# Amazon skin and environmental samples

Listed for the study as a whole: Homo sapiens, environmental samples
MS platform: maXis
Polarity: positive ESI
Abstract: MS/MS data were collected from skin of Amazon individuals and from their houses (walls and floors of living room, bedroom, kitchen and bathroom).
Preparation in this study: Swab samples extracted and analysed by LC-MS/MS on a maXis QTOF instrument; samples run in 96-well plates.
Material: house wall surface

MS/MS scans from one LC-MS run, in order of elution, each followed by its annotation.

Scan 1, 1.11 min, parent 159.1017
141.0908 999 C8H13O2+ (loss of H2O)
141.0545 242
97.0645 234 C6H9O+ (loss of C2H6O2)
159.1015 221 precursor
95.0852 183 C7H11+ (loss of CH2O2 + H2O)
156.0407 130
98.0720 110
129.0938 109
80.0579 107
113.0601 107 C6H9O2+ (loss of C2H6O)
84.0919 102
147.0527 101
141.9559 99
135.0310 94
137.0247 92
113.9672 91
99.0789 89
87.0452 88
Call: The ion is C8H15O3+.

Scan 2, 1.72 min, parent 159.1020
141.0907 999 C8H13O2+ (loss of H2O)
159.1004 282 precursor
97.0666 208
95.0848 202 C7H11+ (loss of CH2O2 + H2O)
123.0790 191
81.0714 172
142.0953 169
141.0533 143
108.0328 130
126.0513 127
99.0806 116 C6H11O+ (loss of C2H4O2)
138.0368 112
148.0597 92
87.0443 88 C4H7O2+ (loss of C4H8O)
113.0968 88 C7H13O+ (loss of CH2O2)
93.0702 82 C7H9+ (loss of CH6O3)
98.0703 82
140.9577 81
Call: The ion is C8H15O3+.

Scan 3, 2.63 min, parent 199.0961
181.0862 999 C10H13O3+ (loss of H2O)
140.0475 836 C7H8O3+•
155.0692 719
199.0968 451 precursor
163.0754 399 C10H11O2+ (loss of 2 H2O)
123.0447 368 C7H7O2+ (loss of C3H8O2)
95.0490 347 C6H7O+
181.1211 295
182.0891 191
97.0646 178 C6H9O+
172.1351 162
131.0526 158
135.0812 154 C9H11O+ (loss of CH2O2 + H2O)
141.0499 143
107.0474 126
119.0838 126
183.0983 123
117.0705 121 C9H9+ (loss of CH6O4)
Call: The ion is C10H15O4+.

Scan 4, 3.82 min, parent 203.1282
203.1280 999 precursor
185.1174 528 C10H17O3+ (loss of H2O)
139.1123 317 C9H15O+ (loss of CH2O2 + H2O)
121.1000 173
167.1052 89
186.1216 79
93.0709 77 C7H9+
187.1327 76
97.1013 59 C7H13+
99.0808 59 C6H11O+
101.0576 57
178.1181 53
97.0642 49 C6H9O+
149.0966 49 C10H13O+ (loss of 3 H2O)
157.1210 48
125.0961 47 C8H13O+ (loss of C2H6O3)
146.0671 46
193.1110 42
Call: Likely formula C10H18O4 ([M+H]+, ion C10H19O4+).
Ranked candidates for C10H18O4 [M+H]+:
- Sebacic acid, O=C(O)CCCCCCCCC(=O)O, p=0.45
- not listed, p=0.55

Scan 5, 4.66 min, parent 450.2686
415.2343 999 C21H35O8+ (loss of H2O + NH3)
227.1294 683 C15H17NO+•
245.1381 604 C12H21O5+
171.1025 413 C9H15O3+
397.2209 320 C21H33O7+ (loss of 2 H2O + NH3)
125.0958 305 C8H13O+
433.2548 251
228.1318 230
189.1119 218 C9H17O4+
434.2591 217
416.2354 174
97.1010 170 C7H13+
134.0717 138 C9H10O+•
246.1409 130
209.0485 126
165.0922 125
223.1289 125
107.0865 123 C8H11+
Call: The ion is C21H40NO9+. Class: Glycerolipids.

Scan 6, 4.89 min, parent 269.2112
251.2010 999 C16H27O2+ (loss of H2O)
269.2113 899 precursor
215.1776 228
233.1913 154 C16H25O+ (loss of 2 H2O)
107.0865 152 C8H11+
133.0975 151
186.1145 140
147.1156 133
135.1161 130 C10H15+
95.0866 128 C7H11+
93.0690 127 C7H9+
215.0839 126
121.0999 122
252.2027 116
251.1620 103
253.2170 102
235.1712 97
99.0445 91 C5H7O2+
Call: The ion is C16H29O3+.

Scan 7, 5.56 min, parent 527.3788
527.3793 999 precursor
133.0856 941 C6H13O3+
201.1855 665 C12H25O2+
177.1128 479 C8H17O4+
89.0604 411 C4H9O2+
157.1594 335 C10H21O+
245.2113 312 C14H29O3+
265.1639 195 C12H25O6+
415.2536 150 C18H39O10+
109.1018 124 C8H13+
339.2160 123
221.1389 122 C10H21O5+
113.1329 109 C8H17+
525.3585 107
509.3104 102
125.0967 100 C8H13O+
509.3428 100
416.2539 98
Call: Likely formula C26H54O10 ([M+H]+, ion C26H55O10+).
Ranked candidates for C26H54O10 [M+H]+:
- CCCCCCCCOCCOCCOCCOCCOCCOCCOCCOCCOCCO, p=0.15
- not listed, p=0.85

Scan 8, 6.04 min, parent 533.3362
267.1722 999 C12H28O4P+
98.9845 854 H4O4P+
155.0461 554 C4H12O4P+
211.1106 417
268.1759 164
95.0865 89 C7H11+
353.2689 69 C21H37O4+
497.3464 68
531.3297 67
531.2968 59
495.3668 58
212.1143 54
253.2158 54 C16H29O2+
517.3541 53
353.2390 52 C17H39O3P2+
287.1104 52
189.1096 51
495.3188 51
Call: The ion is C24H55O8P2+.

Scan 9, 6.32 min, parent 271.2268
271.2277 999 precursor
253.2172 357 C16H29O2+ (loss of H2O)
235.2052 257 C16H27O+ (loss of 2 H2O)
113.0963 233 C7H13O+
123.1166 208 C9H15+
95.0863 204 C7H11+
127.1116 174 C8H15O+
93.0711 122
105.0717 117
169.1238 115
97.1019 108 C7H13+
207.2132 107
255.2329 105
206.2011 104
151.1472 101 C11H19+
128.1153 95
147.1166 88 C11H15+
107.0850 86 C8H11+
Call: The ion is C16H31O3+.

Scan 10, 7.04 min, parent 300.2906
300.2914 999 precursor
283.2643 134 C18H35O2+ (loss of NH3)
263.2376 61
281.2466 61
282.2788 42 C18H36NO+ (loss of H2O)
245.2271 31
83.0854 30 C6H11+
125.1333 28 C9H17+
155.1423 28 C10H19O+
95.0840 26
97.1012 25 C7H13+
151.1120 22 C10H15O+
111.1181 20
199.1709 16
179.1401 16
264.2418 15
282.2532 15
246.2312 14
Call: The ion is C18H38NO2+.

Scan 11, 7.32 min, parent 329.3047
293.2829 999 C20H37O+ (loss of 2 H2O)
135.1148 591
109.1019 549 C8H13+
275.2716 509 C20H35+ (loss of 3 H2O)
171.1393 394
93.0702 389 C7H9+
95.0849 344 C7H11+
139.1113 320 C9H15O+
181.1574 288
327.2278 280
199.1698 278 C12H23O2+
107.0865 276 C8H11+
111.0803 273 C7H11O+
129.0916 273 C7H13O2+
125.0973 268
125.1312 263
137.1353 263
163.1503 263
Call: Likely formula C20H40O3 ([M+H]+, ion C20H41O3+). Class: Fatty Acyls.
Ranked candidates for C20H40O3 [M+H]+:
- 20-hydroxyicosanoic acid, O=C(O)CCCCCCCCCCCCCCCCCCCO, p=0.19
- 13-hydroxyicosanoic acid, CCCCCCCC(O)CCCCCCCCCCCC(=O)O, p=0.04
- 15-hydroxyicosanoic acid, CCCCCC(O)CCCCCCCCCCCCCC(=O)O, p=0.04
- 11-hydroxyicosanoic acid, CCCCCCCCCC(O)CCCCCCCCCC(=O)O, p=0.04
- 3-hydroxyeicosanoate, CCCCCCCCCCCCCCCCCC(O)CC(=O)O, p=0.03
- not listed, p=0.66

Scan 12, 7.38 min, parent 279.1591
149.0243 999 C8H5O3+
150.0276 208
205.0876 151
121.0367 95
151.0744 95 C9H11O2+
181.1523 91
167.0353 87
179.0606 84
245.2213 83
244.0724 77
83.0868 74
97.1041 74
113.0975 74
253.2538 74
130.0782 73
185.1502 73
223.1068 72
95.0832 70
Call: Likely formula C16H22O4 ([M+H]+, ion C16H23O4+).

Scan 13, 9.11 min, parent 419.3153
149.0244 999 C8H5O3+
127.1478 511 C9H19+
85.1013 292 C6H13+
221.0551 231
417.3252 217
321.1406 196
417.2655 187
403.3751 133
171.1418 131
146.9828 105
378.1558 92
417.1894 92
216.1864 90
362.0933 88
190.1090 87
150.0245 84
243.1758 81 C17H23O+
267.1545 81
Call: The ion is C26H43O4+.
Ranked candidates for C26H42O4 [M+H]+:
- Diisononyl phthalate, CC(C)CCCCCCOC(=O)c1ccccc1C(=O)OCCCCCCC(C)C, p=0.09
- Octyl decyl phthalate, CCCCCCCCCCOC(=O)c1ccccc1C(=O)OCCCCCCCC, p=0.05
- bis(2-ethylheptyl) benzene-1,2-dicarboxylate, CCCCCC(CC)COC(=O)c1ccccc1C(=O)OCC(CC)CCCCC, p=0.03
- Bis(3,5,5-trimethylhexyl) phthalate, CC(CCOC(=O)c1ccccc1C(=O)OCCC(C)CC(C)(C)C)CC(C)(C)C, p=0.03
- not listed, p=0.80
